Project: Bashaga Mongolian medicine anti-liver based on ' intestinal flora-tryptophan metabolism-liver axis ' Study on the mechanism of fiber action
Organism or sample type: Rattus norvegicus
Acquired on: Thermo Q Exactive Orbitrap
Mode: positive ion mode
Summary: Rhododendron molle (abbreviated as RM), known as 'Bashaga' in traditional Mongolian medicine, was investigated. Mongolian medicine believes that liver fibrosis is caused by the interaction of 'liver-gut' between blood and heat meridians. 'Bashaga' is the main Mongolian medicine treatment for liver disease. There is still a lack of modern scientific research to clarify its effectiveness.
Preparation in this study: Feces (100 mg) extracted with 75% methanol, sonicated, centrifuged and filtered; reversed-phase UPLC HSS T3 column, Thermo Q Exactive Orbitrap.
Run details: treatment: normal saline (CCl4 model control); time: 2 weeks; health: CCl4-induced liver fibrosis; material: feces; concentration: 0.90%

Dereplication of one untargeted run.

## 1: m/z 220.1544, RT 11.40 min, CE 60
58.0661|100 C3H8N+ loss of C7H14O4, 98.0968|17 C6H12N+ loss of C4H10O4, 156.9692|12, 72.9379|9, 90.9485|8
116.1071|6 C6H14NO+ loss of C4H8O3, 220.1539|6 C10H22NO4+ (precursor), 133.9537|5, 115.9438|3, 138.9598|3
59.0500|2
ID: Composition C10H22NO4+; not identified further. Estimated probability 0.99.

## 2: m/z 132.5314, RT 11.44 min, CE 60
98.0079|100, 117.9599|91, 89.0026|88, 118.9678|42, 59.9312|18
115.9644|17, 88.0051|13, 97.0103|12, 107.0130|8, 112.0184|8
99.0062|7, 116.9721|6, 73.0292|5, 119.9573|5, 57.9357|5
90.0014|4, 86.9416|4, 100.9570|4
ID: Not annotated.

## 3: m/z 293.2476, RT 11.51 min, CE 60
67.0551|100 C5H7+, 81.0706|78 C6H9+, 95.0862|48 C7H11+ loss of C12H22O2, 109.1017|21 C8H13+ loss of C11H20O2, 79.0551|21 C6H7+
55.0552|14 C4H7+, 93.0705|10 C7H9+, 123.1172|10 C9H15+ loss of C10H18O2, 91.0549|8 C7H7+, 69.0708|7 C5H9+
107.0864|5 C8H11+ loss of C11H22O2, 65.0394|5 C5H5+, 105.0705|4 C8H9+ loss of C11H24O2, 53.0395|3, 137.1328|3
83.0864|3
ID: Composition C19H33O2+; not identified further. Class: Fatty Acyls. Estimated probability 1.00.

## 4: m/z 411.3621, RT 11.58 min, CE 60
95.0862|100 C7H11+, 81.0707|83 C6H9+, 67.0551|69 C5H7+, 91.0549|58 C7H7+, 105.0704|56 C8H9+
109.1016|55 C8H13+, 119.0858|52 C9H11+, 93.0705|52 C7H9+, 55.0551|48 C4H7+, 107.0861|47 C8H11+
121.1016|42 C9H13+, 69.0708|41 C5H9+, 133.1016|41 C10H13+, 79.0550|40 C6H7+, 135.1169|28 C10H15+
147.1172|21 C11H15+, 175.1481|21 C13H19+, 145.1015|18 C11H13+
ID: Composition C29H47O+; not identified further. Estimated probability 1.00.

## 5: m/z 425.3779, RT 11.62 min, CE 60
95.0862|100 C7H11+, 81.0706|86 C6H9+, 107.0860|77 C8H11+, 67.0551|62 C5H7+, 93.0705|60 C7H9+
91.0550|59 C7H7+, 109.1017|58 C8H13+, 105.0704|55 C8H9+, 119.0858|49 C9H11+, 79.0549|47 C6H7+
55.0552|46 C4H7+, 121.1014|45 C9H13+, 69.0706|40 C5H9+, 133.1014|32 C10H13+, 135.1168|25 C10H15+
147.1170|19 C11H15+, 123.1169|18 C9H15+, 117.0704|17 C9H9+
ID: Composition C30H49O+; not identified further. Estimated probability 1.00.

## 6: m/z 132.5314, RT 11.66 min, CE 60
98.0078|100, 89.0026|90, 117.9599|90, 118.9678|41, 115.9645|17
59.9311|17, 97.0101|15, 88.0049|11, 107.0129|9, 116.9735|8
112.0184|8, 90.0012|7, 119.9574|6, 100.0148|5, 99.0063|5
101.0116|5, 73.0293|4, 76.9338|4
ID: No annotation.

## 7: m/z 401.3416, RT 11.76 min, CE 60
95.0860|100 C7H11+, 105.0703|92 C8H9+, 383.3325|83 C27H43O+ loss of H2O, 67.0551|81 C5H7+, 55.0552|79 C4H7+
91.0547|75 C7H7+, 93.0704|67 C7H9+, 81.0707|54 C6H9+, 121.1015|53 C9H13+, 79.0550|48 C6H7+
119.0858|42 C9H11+, 365.3217|40 C27H41+ loss of 2 H2O, 131.0858|40 C10H11+, 107.0861|38 C8H11+, 69.0707|38 C5H9+
57.0708|38 C4H9+, 133.1010|34 C10H13+, 157.1015|18 C12H13+
ID: Composition C27H45O2+; not identified further. Class: Steroids and steroid derivatives. Estimated probability 1.00.
Chance of each structure for C27H44O2 [M+H]+: alfacalcidol, C=C1C(=CC=C2CCCC3(C)C2CCC3C(C)CCCC(C)C)CC(O)CC1O: 0.20; Calcidiol, C=C1CCC(O)CC1=CC=C1CCCC2(C)C1CCC2C(C)CCCC(C)(C)O: 0.09; C=C1C(=CC=C2CCCC3(C)C2CCC3C(C)CCCC(C)(C)O)CCCC1O: 0.06; C=C1CC(O)C(O)CC1=CC=C1CCCC2(C)C1CCC2C(C)CCCC(C)C: 0.06; not listed: 0.59

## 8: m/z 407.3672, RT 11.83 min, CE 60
81.0706|100 C6H9+, 95.0862|70 C7H11+, 69.0707|61 C5H9+, 105.0704|54 C8H9+, 67.0551|54 C5H7+
119.0858|46 C9H11+, 91.0549|43 C7H7+, 55.0552|42 C4H7+, 79.0551|41 C6H7+, 107.0861|38 C8H11+
93.0705|38 C7H9+, 109.1018|35 C8H13+, 121.1016|27 C9H13+, 131.0857|23 C10H11+, 145.1013|21 C11H13+
159.1173|21 C12H15+, 133.1016|19 C10H13+, 407.3683|19 C30H47+ (precursor)
ID: Composition C30H47+; not identified further. Estimated probability 0.91.

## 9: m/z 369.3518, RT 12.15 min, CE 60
95.0860|100 C7H11+, 81.0707|96 C6H9+, 67.0550|66 C5H7+, 55.0551|60 C4H7+, 93.0704|48 C7H9+
69.0707|47 C5H9+, 91.0548|44 C7H7+, 107.0859|44 C8H11+, 79.0548|42 C6H7+, 105.0700|31 C8H9+
119.0856|19 C9H11+, 109.1018|15 C8H13+, 83.0861|14 C6H11+, 57.0708|14 C4H9+, 135.1170|13 C10H15+
121.1013|13 C9H13+, 369.3509|12 C27H45+ (precursor), 161.1329|12 C12H17+
ID: Composition C27H45+; not identified further. Estimated probability 0.98.

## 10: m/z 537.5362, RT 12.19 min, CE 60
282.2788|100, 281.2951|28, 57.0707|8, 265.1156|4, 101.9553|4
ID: Not annotated.

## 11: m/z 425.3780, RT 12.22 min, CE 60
81.0706|100 C6H9+, 67.0551|54 C5H7+, 95.0861|52 C7H11+, 93.0706|48 C7H9+, 55.0551|46 C4H7+
79.0550|46 C6H7+, 69.0707|46 C5H9+, 91.0547|37 C7H7+, 105.0705|34 C8H9+, 107.0862|29 C8H11+
119.0859|29 C9H11+, 109.1016|28 C8H13+, 167.0703|19, 133.1014|19 C10H13+, 95.0497|12 C6H7O+
117.0705|9 C9H9+, 135.1172|9 C10H15+, 129.0703|7 C10H9+
ID: Composition C30H49O+; not identified further. Estimated probability 1.00.

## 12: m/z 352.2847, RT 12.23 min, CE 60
67.0551|100 C5H7+, 70.0660|84 C4H8N+, 79.0551|56 C6H7+, 81.0706|54 C6H9+, 55.0551|42 C4H7+
82.0658|40 C5H8N+, 252.1945|37, 69.0708|36 C5H9+, 212.1642|35, 95.0863|34 C7H11+
91.0548|30 C7H7+, 93.0704|28 C7H9+, 126.1279|28 C8H16N+, 166.1588|23 C11H20N+ loss of C10H18O3, 96.0813|20 C6H10N+
56.0504|19 C3H6N+, 94.0658|19 C6H8N+, 95.0499|10 C6H7O+
ID: Composition C21H38NO3+; not identified further. Estimated probability 1.00.

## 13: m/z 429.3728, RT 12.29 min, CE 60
165.0912|100 C10H13O2+, 67.0551|36 C5H7+, 57.0708|35 C4H9+, 91.0547|30 C7H7+, 55.0551|26 C4H7+
107.0859|24 C8H11+, 137.0962|24 C9H13O+, 81.0707|23 C6H9+, 105.0704|22 C8H9+, 93.0704|22 C7H9+
109.1015|21 C8H13+, 166.0946|13, 177.0915|13 C11H13O2+, 119.0855|12 C9H11+, 95.0861|12 C7H11+
79.0549|12 C6H7+, 69.0708|11 C5H9+, 149.0961|10 C10H13O+
ID: Composition C29H49O2+; not identified further. Estimated probability 0.93.
Chance of each structure: Cc1c(C)c2c(c(C)c1O)C=CC(C)(CCCC(C)CCCC(C)CCCC(C)C)O2 as [M+H]+: 0.25; Tocopherylquinone, CC1=C(C)C(=O)C(CCC(C)(O)CCCC(C)CCCC(C)CCCC(C)C)=C(C)C1=O as [M+H-H2O]+: 0.07; Cc1c(C)c2c(c(C)c1O)CCC(C)(CCCC(C)CCCC(C)CCC1CC1C)O2 as [M+H]+: 0.06; CC(=C=Cc1c(C)c(O)c(C)c(C)c1O)CCCC(C)CCCC(C)CCCC(C)C as [M+H]+: 0.04; not listed: 0.58

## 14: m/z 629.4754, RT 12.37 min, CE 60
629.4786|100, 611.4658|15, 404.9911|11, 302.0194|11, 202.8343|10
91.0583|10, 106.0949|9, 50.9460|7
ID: No confident match or formula.

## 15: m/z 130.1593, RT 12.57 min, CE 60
130.1593|100 C8H20N+ (precursor), 57.0708|6 C4H9+ loss of C4H11N, 85.1018|1 C6H13+ loss of C2H7N, 113.9641|1, 87.0047|1
ID: Composition C8H20N+; not identified further. Estimated probability 1.00.

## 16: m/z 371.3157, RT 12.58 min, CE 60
55.0552|100 C4H7+, 101.0603|79 C5H9O2+, 147.0654|45, 129.0549|44 C6H9O3+, 57.0708|40 C4H9+ (*CCCC)
83.0499|28 C5H7O+, 111.0445|28 C6H7O2+, 71.0864|24 C5H11+, 59.0500|21 C3H7O+
ID: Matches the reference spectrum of Di(2-ethylhexyl) adipate. Formula C22H42O4, ion [M+H]+, structure CCCCC(CC)COC(=O)CCCCC(=O)OCC(CC)CCCC. Belongs to Lipids and lipid-like molecules / Fatty Acyls.

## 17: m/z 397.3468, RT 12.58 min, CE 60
67.0551|100 C5H7+, 119.0858|92 C9H11+, 95.0861|84 C7H11+, 81.0706|77 C6H9+, 91.0549|77 C7H7+
55.0551|75 C4H7+, 93.0704|60 C7H9+, 109.1017|57 C8H13+, 79.0550|55 C6H7+, 69.0707|47 C5H9+
105.0702|45 C8H9+, 107.0860|43 C8H11+, 111.0809|41 C7H11O+, 133.1011|31 C10H13+, 57.0708|28 C4H9+
145.1010|23 C11H13+, 397.3465|23 C28H45O+ (precursor), 147.1171|22 C11H15+
ID: Composition C28H45O+; not identified further. Estimated probability 1.00.
Chance of each structure for C28H44O [M+H]+: Vitamin D2, C=C1CCC(O)CC1=CC=C1CCCC2(C)C1CCC2C(C)C=CC(C)C(C)C: 0.19; C=C1C(=O)CCCCC1=CC=C1CCCC2(C)C1CCC2C(C)CCCC(C)C: 0.04; not listed: 0.77

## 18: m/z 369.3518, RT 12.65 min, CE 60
81.0706|100 C6H9+, 95.0861|86 C7H11+, 67.0551|76 C5H7+, 105.0704|68 C8H9+, 91.0547|57 C7H7+
93.0706|56 C7H9+, 55.0552|55 C4H7+, 69.0707|53 C5H9+, 119.0858|52 C9H11+, 79.0550|52 C6H7+
109.1015|45 C8H13+, 147.1169|40 C11H15+, 107.0860|37 C8H11+, 161.1326|30 C12H17+, 369.3507|25 C27H45+ (precursor)
135.1171|23 C10H15+, 83.0863|21 C6H11+, 133.1014|20 C10H13+
ID: Composition C27H45+; not identified further. Class: Steroids and steroid derivatives. Estimated probability 1.00.
Chance of each structure: Cholestan-3-One, CC(C)CCCC(C)C1CCC2C3CCC4CC(=O)CCC4(C)C3CCC12C as [M+H-H2O]+: 0.18; 5-beta-cholestan-3-beta,6-beta-diol, CC(C)CCCC(C)C1CCC2C3CC(O)C4CC(O)CCC4(C)C3CCC12C as [M+H-2H2O]+: 0.07; 5beta-cholestane-3alpha,7alpha-diol, CC(C)CCCC(C)C1CCC2C3C(O)CC4CC(O)CCC4(C)C3CCC12C as [M+H-2H2O]+: 0.06; 5alpha-Hydroxycholesterol, CC(C)CCCC(C)C1CCC2C3CCC4(O)CC(O)CCC4(C)C3CCC12C as [M+H-2H2O]+: 0.06; CC(C)CCCC(C)C1CCC2C3CCC4CC(O)CC(O)C4(C)C3CCC12C as [M+H-2H2O]+: 0.05; not listed: 0.58

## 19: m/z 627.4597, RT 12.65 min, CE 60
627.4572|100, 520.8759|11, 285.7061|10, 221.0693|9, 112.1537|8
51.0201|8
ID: Unassigned.

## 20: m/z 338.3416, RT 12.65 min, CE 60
55.0553|100 C4H7+, 69.0706|69 C5H9+, 57.0708|52 C4H9+, 95.0862|26 C7H11+, 83.0862|26 C6H11+
71.0862|22 C5H11+, 67.0551|21 C5H7+, 81.0708|20 C6H9+, 97.1018|19 C7H13+, 338.3417|18 C22H44NO+ (precursor)
97.0651|17 C6H9O+, 256.2620|17
ID: Composition C22H44NO+; not identified further. Estimated probability 1.00.

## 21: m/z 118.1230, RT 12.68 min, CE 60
118.1230|100 C6H16NO+ (precursor), 100.1127|63 C6H14N+ loss of H2O, 72.0816|51 C4H10N+ loss of C2H6O, 74.0972|16 C4H12N+ loss of C2H4O, 58.0661|10 C3H8N+ loss of C3H8O
73.0292|3, 95.0494|2, 70.0659|2
ID: C6H15NO, seen as [M+H]+; assigned to N,N-Diethylethanolamine, CCN(CC)CCO. Class: Organonitrogen compounds. Estimated probability 0.96.
Chance of each structure for C6H15NO [M+H]+: N,N-Diethylethanolamine, CCN(CC)CCO: 0.96; not listed: 0.04

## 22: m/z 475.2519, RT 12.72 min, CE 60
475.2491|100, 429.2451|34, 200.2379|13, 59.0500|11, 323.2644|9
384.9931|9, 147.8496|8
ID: Unknown.

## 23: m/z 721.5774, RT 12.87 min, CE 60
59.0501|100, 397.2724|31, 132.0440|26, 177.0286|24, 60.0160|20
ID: No confident match or formula.

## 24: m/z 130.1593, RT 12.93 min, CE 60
130.1593|100 C8H20N+ (precursor), 57.0708|8 C4H9+ loss of C4H11N, 85.1017|1 C6H13+ loss of C2H7N, 113.9638|1
ID: Composition C8H20N+; not identified further. Class: Organonitrogen compounds. Estimated probability 1.00.

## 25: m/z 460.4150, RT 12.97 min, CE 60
81.0706|100 C6H9+, 93.0704|43 C7H9+, 95.0861|40 C7H11+, 67.0551|39 C5H7+, 119.0860|32 C9H11+
79.0551|32 C6H7+, 121.1018|31 C9H13+, 91.0549|31 C7H7+, 105.0704|27 C8H9+, 69.0708|16 C5H9+
109.1014|15 C8H13+, 55.0551|14 C4H7+, 107.0865|11 C8H11+, 359.6938|8, 135.1167|8 C10H15+
363.1735|7, 133.1013|7 C10H13+, 83.0864|7 C6H11+
ID: Likely formula C30H50O2 ([M+NH4]+, ion C30H54NO2+). Estimated probability 0.81.

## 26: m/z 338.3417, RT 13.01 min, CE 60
55.0552|100 C4H7+, 69.0707|89 C5H9+, 57.0708|68 C4H9+, 83.0862|53 C6H11+, 67.0552|33 C5H7+
95.0861|32 C7H11+, 81.0706|30 C6H9+, 97.1017|29 C7H13+, 71.0864|23 C5H11+, 79.0550|23 C6H7+
93.0706|16 C7H9+, 97.0656|16 C6H9O+, 107.0859|15 C8H11+, 121.1014|14 C9H13+, 100.0761|14 C5H10NO+
135.1174|13 C10H15+, 109.1017|13 C8H13+, 111.1170|13 C8H15+
ID: Likely formula C22H43NO ([M+H]+, ion C22H44NO+). Class: Fatty Acyls. Estimated probability 0.98.

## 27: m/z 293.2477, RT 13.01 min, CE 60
67.0550|100 C5H7+, 81.0706|69 C6H9+, 95.0860|51 C7H11+ loss of C12H22O2, 79.0550|30 C6H7+, 109.1016|20 C8H13+ loss of C11H20O2
93.0702|13 C7H9+, 55.0552|10 C4H7+, 62.9825|8, 107.0855|7 C8H11+ loss of C11H22O2, 69.0708|7 C5H9+
135.1167|7 C10H15+ loss of C9H18O2, 141.9293|5, 156.9871|5, 65.0395|5 C5H5+, 98.0876|5
72.0757|5
ID: Composition C19H33O2+; not identified further. Class: Fatty Acyls. Estimated probability 1.00.
